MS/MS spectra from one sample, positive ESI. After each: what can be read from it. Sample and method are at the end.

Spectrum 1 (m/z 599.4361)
117.0912; 100 <C6H13O2+>
175.1327; 69 <C9H19O3+>
233.1744; 45 <C12H25O4+>
291.2175; 24 <C15H31O5+>
599.4382; 23 <precursor>
118.0937; 11
176.1344; 8
367.2679; 7 <C18H39O7+>
115.0811; 5
233.1279; 4
Assignment: PPG (10), CC(O)COC(C)COC(C)COC(C)COC(C)COC(C)COC(C)COC(C)COC(C)COC(C)CO or a close isomer (C30H62O11, [M+H]+). Likely class: Organooxygen compounds. Estimated probability 0.94. Retention time: 4.8 min.
Candidates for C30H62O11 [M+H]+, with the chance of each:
  PPG (10), CC(O)COC(C)COC(C)COC(C)COC(C)COC(C)COC(C)COC(C)COC(C)COC(C)CO, p=0.43
  CC(O)COC(C)COC(C)COC(C)COC(C)COCC(C)OCC(C)OCC(C)OCC(C)OCC(C)O, p=0.13
  none of these, p=0.44

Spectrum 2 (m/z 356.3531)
338.3427; 100 <C22H44NO+>
339.3449; 24
331.3036; 10
97.1024; 6 <C7H13+>
100.0812; 6
338.2973; 6
322.3124; 5 <C21H40NO+>
114.0913; 5 <C6H12NO+>
268.2669; 5
123.1158; 5 <C9H15+>
Assignment: Likely formula C22H45NO2 ([M+H]+, ion C22H46NO2+). Estimated probability 0.87. Retention time: 7.0 min.

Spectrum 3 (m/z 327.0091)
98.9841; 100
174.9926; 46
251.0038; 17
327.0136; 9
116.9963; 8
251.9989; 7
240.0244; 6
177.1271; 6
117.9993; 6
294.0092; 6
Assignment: Likely formula C9H18Cl3O4P ([M+H]+, ion C9H19Cl3O4P+). Likely class: Organic phosphoric acids and derivatives. Estimated probability 0.92. Retention time: 4.8 min.
Candidates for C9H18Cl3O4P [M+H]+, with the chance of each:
  Tris(1-chloro-2-propyl)phosphate, CC(CCl)OP(=O)(OC(C)CCl)OC(C)CCl, p=0.21
  Tris(2-chloropropyl) phosphate, CC(Cl)COP(=O)(OCC(C)Cl)OCC(C)Cl, p=0.10
  none of these, p=0.69

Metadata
Instrument: impact
Run type: blank
Method: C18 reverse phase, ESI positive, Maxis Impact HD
Dataset: Malawi Legume Study
Repository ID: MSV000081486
